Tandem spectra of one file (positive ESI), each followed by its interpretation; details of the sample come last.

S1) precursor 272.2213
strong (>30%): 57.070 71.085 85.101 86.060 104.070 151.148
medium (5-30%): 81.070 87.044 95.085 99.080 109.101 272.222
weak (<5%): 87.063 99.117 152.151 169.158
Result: Ion C15H30NO3+, likely [M+H]+ of C15H29NO3; structure open. Class: Carboxylic acids and derivatives. Elutes at 318 s.
Fragment ions: 57.070 C4H9+; 71.085 C5H11+; 81.070 C6H9+; 85.101 C6H13+; 86.060 C4H8NO+; 87.044 C4H7O2+; 95.085 C7H11+; 99.080 C6H11O+; 104.070 C4H10NO2+; 109.101 C8H13+; 151.148 C11H19+; 272.222 precursor

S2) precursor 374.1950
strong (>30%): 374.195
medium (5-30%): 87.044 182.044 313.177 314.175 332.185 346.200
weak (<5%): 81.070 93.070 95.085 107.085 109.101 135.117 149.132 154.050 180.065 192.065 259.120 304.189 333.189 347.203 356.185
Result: Ion C21H28NO5+, likely [M+H]+ of C21H27NO5; structure open. Elutes at 368 s.
Chance of each structure for C21H27NO5 [M+H]+: CC(=O)OCCNc1cc(C2C(C)C=CC3CCCCC32)oc(=O)c1C=O (in silico) 0.13; something else 0.87
Fragment ions: 81.070 C6H9+; 87.044 C4H7O2+; 93.070 C7H9+; 95.085 C7H11+; 107.085 C8H11+; 109.101 C8H13+; 135.117 C10H15+; 149.132 C11H17+; 154.050 C7H8NO3+; 180.065 C9H10NO3+; 182.044 C8H8NO4+; 192.065 C10H10NO3+; 304.189 C18H26NO3+; 314.175 C19H24NO3+; 332.185 C19H26NO4+; 346.200 C20H28NO4+; 356.185 C21H26NO4+; 374.195 precursor

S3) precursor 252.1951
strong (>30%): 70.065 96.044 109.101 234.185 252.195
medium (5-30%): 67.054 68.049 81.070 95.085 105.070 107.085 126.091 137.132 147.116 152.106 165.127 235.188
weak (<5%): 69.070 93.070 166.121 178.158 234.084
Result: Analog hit: *N1C=CCC1 with * = one 11:1;O3 acyl chain | [M+H-H2O]+ | delta -13.9793 | +H2 -O. That gives C15H26NO2+. Treat the relationship as a lead only. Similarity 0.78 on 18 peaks. Elutes at 323 s.
Fragment ions: 67.054 C5H7+; 68.049 C4H6N+; 69.070 C5H9+; 70.065 C4H8N+; 81.070 C6H9+; 93.070 C7H9+; 95.085 C7H11+; 96.044 C5H6NO+; 105.070 C8H9+; 109.101 C8H13+; 126.091 C7H12NO+; 137.132 C10H17+; 165.127 C11H17O+; 166.121 C10H16NO+; 234.185 C15H24NO+; 252.195 precursor

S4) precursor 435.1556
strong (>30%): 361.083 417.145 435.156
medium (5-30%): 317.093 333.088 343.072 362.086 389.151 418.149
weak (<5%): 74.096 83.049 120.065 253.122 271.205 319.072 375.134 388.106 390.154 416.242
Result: Ion C23H28ClO6+, likely [M+H]+ of C23H27ClO6; structure open. Elutes at 335 s.
Chance of each structure for C23H27ClO6 [M+H]+: chaetomugilin D, CCC(C)C=CC1=CC2=C(Cl)C(=O)C3(C)OC4(O)C(C)C(C)OC(=O)C4C3C2=CO1 0.08; CCC(C)C=CC1=CC2=C(Cl)C(=O)C3OC4(O)C(C)C(C)OC(=O)C4(C)C3C2=CO1 0.03; something else 0.89
Fragment ions: 317.093 C18H18ClO3+; 333.088 C18H18ClO4+; 361.083 C19H18ClO5+; 389.151 C22H26ClO4+; 417.145 C23H26ClO5+; 435.156 precursor

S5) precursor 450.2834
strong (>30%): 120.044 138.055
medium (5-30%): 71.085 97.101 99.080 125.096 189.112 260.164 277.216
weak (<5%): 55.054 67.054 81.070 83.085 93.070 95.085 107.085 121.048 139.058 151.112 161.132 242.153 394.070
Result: Ion C25H40NO6+, likely [M+H]+ of C25H39NO6; structure open. Elutes at 355 s.
Fragment ions: 71.085 C5H11+; 81.070 C6H9+; 83.085 C6H11+; 97.101 C7H13+; 99.080 C6H11O+; 120.044 C7H6NO+; 125.096 C8H13O+; 138.055 C7H8NO2+; 189.112 C9H17O4+; 260.164 C16H22NO2+; 277.216 C18H29O2+

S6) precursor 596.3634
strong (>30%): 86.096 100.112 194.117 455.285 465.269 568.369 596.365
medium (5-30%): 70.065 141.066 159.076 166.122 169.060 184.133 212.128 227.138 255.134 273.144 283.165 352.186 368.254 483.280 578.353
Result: Ion C29H50N5O8+, likely [M+H]+ of C29H49N5O8; structure open. Class: Peptidomimetics. Elutes at 304 s.
Chance of each structure for C29H49N5O8 [M+H]+: CCC(C)C1NC(=O)C2CCCN2C(=O)C(CC(C)C)OC(=O)CCNC(=O)C(CO)NC(=O)C(C(C)C)N(C)C1=O (in silico) 0.07; CCC(C)C1NC(=O)C2CCCN2C(=O)C(C(C)CC)OC(=O)CCNC(=O)C(CO)NC(=O)C(C(C)C)N(C)C1=O (in silico) 0.05; something else 0.88
Fragment ions: 70.065 C4H8N+; 86.096 C5H12N+; 100.112 C6H14N+; 141.066 C6H9N2O2+; 159.076 C6H11N2O3+; 166.122 C10H16NO+; 169.060 C7H9N2O3+; 184.133 C10H18NO2+; 194.117 C11H16NO2+; 212.128 C11H18NO3+; 227.138 C11H19N2O3+; 255.134 C12H19N2O4+; 273.144 C12H21N2O5+; 283.165 C14H23N2O4+; 352.186 C17H26N3O5+; 368.254 C19H34N3O4+; 455.285 C22H39N4O6+; 465.269 C23H37N4O6+; 483.280 C23H39N4O7+; 568.369 C28H50N5O7+; 578.353 C29H48N5O7+; 596.365 precursor

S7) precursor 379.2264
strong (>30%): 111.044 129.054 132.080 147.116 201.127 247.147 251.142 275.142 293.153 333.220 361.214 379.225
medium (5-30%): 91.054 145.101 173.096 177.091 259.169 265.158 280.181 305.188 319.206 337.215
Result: The ion is C25H31O3+. Elutes at 366 s.
Fragment ions: 91.054 C7H7+; 111.044 C6H7O2+; 129.054 C6H9O3+; 145.101 C11H13+; 147.116 C11H15+; 173.096 C12H13O+; 177.091 C11H13O2+; 201.127 C14H17O+; 247.147 C19H19+; 251.142 C18H19O+; 259.169 C17H23O2+; 265.158 C19H21O+; 275.142 C20H19O+; 280.181 C20H24O+•; 293.153 C20H21O2+; 305.188 C22H25O+; 319.206 C23H27O+; 333.220 C24H29O+; 337.215 C23H29O2+; 361.214 C25H29O2+; 379.225 precursor

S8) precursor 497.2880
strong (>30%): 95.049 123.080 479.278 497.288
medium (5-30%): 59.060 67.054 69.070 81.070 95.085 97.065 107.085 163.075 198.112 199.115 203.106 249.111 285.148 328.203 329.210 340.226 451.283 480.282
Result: The ion is C30H41O6+. Elutes at 359 s.
Fragment ions: 67.054 C5H7+; 69.070 C5H9+; 81.070 C6H9+; 95.049 C6H7O+; 95.085 C7H11+; 97.065 C6H9O+; 107.085 C8H11+; 123.080 C8H11O+; 163.075 C10H11O2+; 203.106 C13H15O2+; 249.111 C14H17O4+; 285.148 C18H21O3+; 329.210 C21H29O3+; 451.283 C29H39O4+; 479.278 C30H39O5+; 497.288 precursor

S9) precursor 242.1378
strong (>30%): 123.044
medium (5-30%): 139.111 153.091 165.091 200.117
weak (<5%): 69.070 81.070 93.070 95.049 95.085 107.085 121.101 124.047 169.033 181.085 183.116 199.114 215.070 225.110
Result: Ion C12H20NO4+, likely [M+NH4]+ of C12H16O4; structure open. Elutes at 286 s.
Fragment ions: 123.044 C7H7O2+; 139.111 C9H15O+; 153.091 C9H13O2+; 165.091 C10H13O2+

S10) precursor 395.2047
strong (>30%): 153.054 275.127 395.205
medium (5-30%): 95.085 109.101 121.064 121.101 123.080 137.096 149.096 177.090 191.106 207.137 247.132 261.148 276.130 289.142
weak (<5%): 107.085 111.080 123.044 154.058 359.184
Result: Ion C21H31O7+, likely [M+H]+ of C21H30O7; structure open. Elutes at 281 s.
Chance of each structure for C21H30O7 [M+H]+: Emerone C, Cc1oc(=O)c2c(c1C)OC1(C)C(C2)C(C)C(C)(O)OC1C(O)C(=O)C(C)C 0.38; something else 0.62
Fragment ions: 95.085 C7H11+; 107.085 C8H11+; 109.101 C8H13+; 111.080 C7H11O+; 121.064 C8H9O+; 121.101 C9H13+; 123.044 C7H7O2+; 123.080 C8H11O+; 137.096 C9H13O+; 149.096 C10H13O+; 153.054 C8H9O3+; 177.090 C11H13O2+; 191.106 C12H15O2+; 207.137 C13H19O2+; 247.132 C15H19O3+; 261.148 C16H21O3+; 275.127 C16H19O4+; 289.142 C17H21O4+; 359.184 C21H27O5+; 395.205 precursor

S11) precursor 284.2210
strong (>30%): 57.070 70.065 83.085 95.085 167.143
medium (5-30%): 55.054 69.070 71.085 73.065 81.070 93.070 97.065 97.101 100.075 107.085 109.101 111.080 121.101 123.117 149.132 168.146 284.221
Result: The ion is C16H30NO3+. Elutes at 363 s.
Fragment ions: 55.054 C4H7+; 57.070 C4H9+; 69.070 C5H9+; 70.065 C4H8N+; 71.085 C5H11+; 73.065 C4H9O+; 81.070 C6H9+; 83.085 C6H11+; 93.070 C7H9+; 95.085 C7H11+; 97.065 C6H9O+; 97.101 C7H13+; 100.075 C5H10NO+; 107.085 C8H11+; 109.101 C8H13+; 111.080 C7H11O+; 121.101 C9H13+; 123.117 C9H15+; 149.132 C11H17+; 167.143 C11H19O+; 284.221 precursor

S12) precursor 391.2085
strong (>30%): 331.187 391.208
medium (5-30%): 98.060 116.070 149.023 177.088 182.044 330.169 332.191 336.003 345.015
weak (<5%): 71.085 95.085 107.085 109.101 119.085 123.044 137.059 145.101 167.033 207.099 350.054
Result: Ion C20H32NaO6+, likely [M+Na]+ of C20H32O6; structure open. Elutes at 298 s.
Fragment ions: 71.085 C5H11+; 95.085 C7H11+; 107.085 C8H11+; 109.101 C8H13+; 119.085 C9H11+; 123.044 C7H7O2+; 137.059 C8H9O2+; 145.101 C11H13+; 149.023 C8H5O3+; 167.033 C8H7O4+; 177.088 C9H14NaO2+; 207.099 C10H16NaO3+; 331.187 C18H28NaO4+; 391.208 precursor

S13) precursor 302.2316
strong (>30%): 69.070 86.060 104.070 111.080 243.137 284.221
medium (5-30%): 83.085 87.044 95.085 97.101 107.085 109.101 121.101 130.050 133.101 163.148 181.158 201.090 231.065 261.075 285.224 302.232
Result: Ion C16H32NO4+, likely [M+H]+ of C16H31NO4; structure open. Elutes at 302 s.
Fragment ions: 69.070 C5H9+; 83.085 C6H11+; 86.060 C4H8NO+; 87.044 C4H7O2+; 95.085 C7H11+; 97.101 C7H13+; 104.070 C4H10NO2+; 107.085 C8H11+; 109.101 C8H13+; 111.080 C7H11O+; 121.101 C9H13+; 130.050 C5H8NO3+; 133.101 C10H13+; 163.148 C12H19+; 181.158 C12H21O+; 284.221 C16H30NO3+; 302.232 precursor

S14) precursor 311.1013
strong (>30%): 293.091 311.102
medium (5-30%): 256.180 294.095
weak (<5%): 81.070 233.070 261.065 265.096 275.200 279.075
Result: Ion C17H15N2O4+, likely [M+H]+ of C17H14N2O4; structure open. Elutes at 279 s.
Chance of each structure for C17H14N2O4 [M+H]+: COc1cc(C=Cc2nc3c(C(=O)O)cccc3[nH]2)ccc1O 0.41; something else 0.59
Fragment ions: 293.091 C17H13N2O3+; 311.102 precursor

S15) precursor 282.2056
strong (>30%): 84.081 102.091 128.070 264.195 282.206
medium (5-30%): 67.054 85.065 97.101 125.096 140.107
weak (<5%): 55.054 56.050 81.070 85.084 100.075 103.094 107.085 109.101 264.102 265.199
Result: Ion C16H28NO3+, likely [M+H]+ of C16H27NO3; structure open. Elutes at 294 s.
Chance of each structure for C16H27NO3 [M+H]+: CC=CCCCCC(=O)C(C)C(=O)N1CCCC1CO 0.25; something else 0.75
Fragment ions: 55.054 C4H7+; 56.050 C3H6N+; 67.054 C5H7+; 81.070 C6H9+; 84.081 C5H10N+; 85.065 C5H9O+; 97.101 C7H13+; 100.075 C5H10NO+; 102.091 C5H12NO+; 125.096 C8H13O+; 128.070 C6H10NO2+; 140.107 C8H14NO+; 264.195 C16H26NO2+; 282.206 precursor

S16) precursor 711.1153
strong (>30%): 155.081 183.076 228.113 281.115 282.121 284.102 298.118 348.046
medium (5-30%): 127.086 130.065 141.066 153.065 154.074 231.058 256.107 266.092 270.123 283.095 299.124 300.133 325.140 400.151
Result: The ion is C21H29N8O16P2+. Elutes at 342 s.
Fragment ions: 127.086 C6H11N2O+; 141.066 C6H9N2O2+; 155.081 C7H11N2O2+; 183.076 C8H11N2O3+

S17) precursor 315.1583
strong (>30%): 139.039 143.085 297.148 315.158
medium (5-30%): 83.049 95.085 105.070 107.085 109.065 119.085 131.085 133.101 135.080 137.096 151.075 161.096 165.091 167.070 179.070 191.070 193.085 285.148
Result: The ion is C19H23O4+. Elutes at 313 s.
Fragment ions: 83.049 C5H7O+; 95.085 C7H11+; 105.070 C8H9+; 107.085 C8H11+; 109.065 C7H9O+; 119.085 C9H11+; 131.085 C10H11+; 133.101 C10H13+; 135.080 C9H11O+; 137.096 C9H13O+; 139.039 C7H7O3+; 143.085 C11H11+; 151.075 C9H11O2+; 161.096 C11H13O+; 165.091 C10H13O2+; 167.070 C9H11O3+; 179.070 C10H11O3+; 191.070 C11H11O3+; 193.085 C11H13O3+; 285.148 C18H21O3+; 297.148 C19H21O3+; 315.158 precursor

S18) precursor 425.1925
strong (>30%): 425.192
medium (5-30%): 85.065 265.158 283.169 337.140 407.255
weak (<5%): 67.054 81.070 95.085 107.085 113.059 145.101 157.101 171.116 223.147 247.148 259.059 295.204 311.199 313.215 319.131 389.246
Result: Ion C23H30NaO6+, likely [M+Na]+ of C23H30O6; structure open. Elutes at 314 s.
Chance of each structure for C23H30O6 [M+Na]+: Citreoviridin, COc1cc(=O)oc(C=CC=CC=CC(C)=CC2(C)OC(C)C(C)(O)C2O)c1C 0.17; something else 0.83
Fragment ions: 67.054 C5H7+; 81.070 C6H9+; 85.065 C5H9O+; 95.085 C7H11+; 107.085 C8H11+; 113.059 C6H9O2+; 145.101 C11H13+; 157.101 C12H13+; 171.116 C13H15+; 223.147 C17H19+; 247.148 C19H19+; 259.059 C14H11O5+; 265.158 C19H21O+; 283.169 C19H23O2+; 295.204 C21H27O+; 311.199 C21H27O2+; 313.215 C21H29O2+; 319.131 C19H20NaO3+; 337.140 C19H22NaO4+; 425.192 precursor

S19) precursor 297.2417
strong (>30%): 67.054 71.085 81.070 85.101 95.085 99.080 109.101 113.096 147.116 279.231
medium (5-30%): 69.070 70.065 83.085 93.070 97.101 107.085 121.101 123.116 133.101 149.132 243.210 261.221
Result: [M+H-H2O]+ of FA 18:1;O2, C18H34O4; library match, given at the level the spectrum supports. Elutes at 348 s.
Fragment ions: 67.054 C5H7+; 69.070 C5H9+; 71.085 C5H11+; 81.070 C6H9+; 83.085 C6H11+; 85.101 C6H13+; 93.070 C7H9+; 95.085 C7H11+; 97.101 C7H13+; 99.080 C6H11O+; 107.085 C8H11+; 109.101 C8H13+; 113.096 C7H13O+; 121.101 C9H13+; 123.116 C9H15+; 133.101 C10H13+; 147.116 C11H15+; 149.132 C11H17+; 243.210 C18H27+; 261.221 C18H29O+; 279.231 C18H31O2+

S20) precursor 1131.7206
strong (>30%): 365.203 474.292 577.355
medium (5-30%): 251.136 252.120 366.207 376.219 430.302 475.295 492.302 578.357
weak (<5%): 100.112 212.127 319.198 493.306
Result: The ion is C56H100N8NaO14+. Elutes at 291 s.
Fragment ions: 100.112 C6H14N+

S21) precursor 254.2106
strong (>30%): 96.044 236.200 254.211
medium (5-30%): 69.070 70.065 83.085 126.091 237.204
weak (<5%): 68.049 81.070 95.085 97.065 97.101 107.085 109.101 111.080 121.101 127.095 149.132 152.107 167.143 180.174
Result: The ion is C15H28NO2+. Elutes at 351 s.
Fragment ions: 69.070 C5H9+; 70.065 C4H8N+; 83.085 C6H11+; 96.044 C5H6NO+; 126.091 C7H12NO+; 149.132 C11H17+; 236.200 C15H26NO+; 254.211 precursor

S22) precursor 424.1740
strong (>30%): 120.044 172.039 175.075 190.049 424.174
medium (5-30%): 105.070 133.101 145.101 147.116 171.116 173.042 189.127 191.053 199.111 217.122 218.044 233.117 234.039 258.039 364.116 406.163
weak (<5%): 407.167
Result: Ion C24H26NO6+, likely [M+H]+ of C24H25NO6; structure open. Elutes at 286 s.
Fragment ions: 105.070 C8H9+; 120.044 C7H6NO+; 133.101 C10H13+; 145.101 C11H13+; 147.116 C11H15+; 171.116 C13H15+; 172.039 C10H6NO2+; 175.075 C11H11O2+; 189.127 C13H17O+; 190.049 C10H8NO3+; 199.111 C14H15O+; 217.122 C14H17O2+; 218.044 C11H8NO4+; 233.117 C14H17O3+; 234.039 C11H8NO5+; 258.039 C13H8NO5+; 364.116 C21H18NO5+; 406.163 C24H24NO5+; 424.174 precursor

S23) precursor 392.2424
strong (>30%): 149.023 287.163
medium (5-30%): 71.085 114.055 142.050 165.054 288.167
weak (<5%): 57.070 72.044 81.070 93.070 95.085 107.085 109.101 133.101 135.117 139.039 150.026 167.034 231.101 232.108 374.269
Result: Ion C22H34NO5+, likely [M+NH4]+ of C22H30O5; structure open. Elutes at 369 s.
Fragment ions: 57.070 C4H9+; 71.085 C5H11+; 133.101 C10H13+; 149.023 C8H5O3+; 165.054 C9H9O3+; 167.034 C8H7O4+; 287.163 C18H23O3+

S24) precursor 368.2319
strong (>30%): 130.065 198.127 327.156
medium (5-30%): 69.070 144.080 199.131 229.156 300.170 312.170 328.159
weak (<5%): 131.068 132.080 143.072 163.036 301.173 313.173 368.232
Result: Ion C22H30N3O2+, likely [M+H]+ of C22H29N3O2; structure open. Elutes at 321 s.
Chance of each structure for C22H29N3O2 [M+H]+: Brevicompanine B, C=CC(C)(C)C12CC3C(=O)NC(CC(C)C)C(=O)N3C1Nc1ccccc12 0.17; CC(C)=CCC12CC3C(=O)NC(CC(C)C)C(=O)N3C1Nc1ccccc12 0.13; CC(C)=CCc1[nH]c2ccccc2c1CC1NC(=O)C(CC(C)C)NC1=O 0.06; CC(C)=CCn1cc(CC2NC(=O)C(CC(C)C)NC2=O)c2ccccc21 (in silico) 0.03; something else 0.61
Fragment ions: 69.070 C5H9+; 130.065 C9H8N+; 132.080 C9H10N+; 144.080 C10H10N+; 198.127 C14H16N+; 300.170 C17H22N3O2+; 312.170 C18H22N3O2+; 368.232 precursor

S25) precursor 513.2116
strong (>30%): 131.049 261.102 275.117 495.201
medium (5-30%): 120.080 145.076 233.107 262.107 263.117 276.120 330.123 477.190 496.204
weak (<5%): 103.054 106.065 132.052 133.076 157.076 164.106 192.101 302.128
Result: Ion C29H29N4O5+, likely [M+H]+ of C29H28N4O5; structure open. Class: Carboxylic acids and derivatives. Elutes at 282 s.
Fragment ions: 120.080 C8H10N+; 131.049 C9H7O+; 145.076 C9H9N2+; 233.107 C16H13N2+; 261.102 C17H13N2O+; 263.117 C17H15N2O+; 275.117 C18H15N2O+; 330.123 C20H16N3O2+; 477.190 C29H25N4O3+; 495.201 C29H27N4O4+

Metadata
Acquired on: Q Exactive
Run type: pooled QC
Method: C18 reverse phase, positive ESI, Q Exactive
Project: Chemical and Genetic Fungal Diversity
